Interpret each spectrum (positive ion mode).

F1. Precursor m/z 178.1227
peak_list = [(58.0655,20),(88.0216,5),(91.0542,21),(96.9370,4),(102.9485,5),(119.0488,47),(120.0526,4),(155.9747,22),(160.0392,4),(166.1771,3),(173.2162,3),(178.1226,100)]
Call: Composition C11H16NO+; not identified further. Confidence 1.00. RT = 1.7 min.
Assigned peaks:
58.0655 C3H8N+ loss of C8H8O
91.0542 C7H7+ loss of C4H9NO
119.0488 C8H7O+ loss of C3H9N
178.1226 C11H16NO+ precursor
Structure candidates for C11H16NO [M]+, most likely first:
trimethyl(phenacyl)azanium, C[N+](C)(C)CC(=O)c1ccccc1: 0.23
(3-formylphenyl)methyl-trimethylazanium, C[N+](C)(C)Cc1cccc(C=O)c1: 0.18
(2-formylphenyl)methyl-trimethylazanium, C[N+](C)(C)Cc1ccccc1C=O: 0.17
(4-formylphenyl)methyl-trimethylazanium, C[N+](C)(C)Cc1ccc(C=O)cc1: 0.04
none of these: 0.38

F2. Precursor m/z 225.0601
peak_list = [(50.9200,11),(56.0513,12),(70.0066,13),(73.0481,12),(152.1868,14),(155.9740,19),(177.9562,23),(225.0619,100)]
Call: Not annotated. RT = 2.8 min

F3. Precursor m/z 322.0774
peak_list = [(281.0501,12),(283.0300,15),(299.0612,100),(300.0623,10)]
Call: Not annotated. RT = 3.0 min

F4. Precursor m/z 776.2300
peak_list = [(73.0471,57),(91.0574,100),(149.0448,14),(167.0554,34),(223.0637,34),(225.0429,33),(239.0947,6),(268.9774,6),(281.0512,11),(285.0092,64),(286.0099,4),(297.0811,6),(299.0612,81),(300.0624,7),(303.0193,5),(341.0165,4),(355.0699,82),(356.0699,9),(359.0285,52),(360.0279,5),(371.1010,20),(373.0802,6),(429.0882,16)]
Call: Unknown. RT = 3.2 min

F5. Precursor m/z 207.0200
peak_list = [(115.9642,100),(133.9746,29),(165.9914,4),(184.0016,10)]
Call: Unassigned. RT = 4.3 min

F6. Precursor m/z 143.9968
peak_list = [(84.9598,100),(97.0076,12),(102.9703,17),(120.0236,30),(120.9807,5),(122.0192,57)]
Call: Unassigned. RT = 8.0 min

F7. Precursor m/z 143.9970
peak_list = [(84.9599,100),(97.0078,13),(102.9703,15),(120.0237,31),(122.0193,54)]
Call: Unknown. RT = 9.1 min

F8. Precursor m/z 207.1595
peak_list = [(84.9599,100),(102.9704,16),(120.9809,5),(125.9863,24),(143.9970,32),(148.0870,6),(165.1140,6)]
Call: No annotation. RT = 10.1 min

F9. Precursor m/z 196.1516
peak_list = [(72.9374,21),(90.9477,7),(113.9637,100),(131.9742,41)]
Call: Unknown. RT = 10.5 min

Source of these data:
MS platform: Q Exactive
Run type: blank
Method: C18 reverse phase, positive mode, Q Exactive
Data set: ONR Primary - Stool
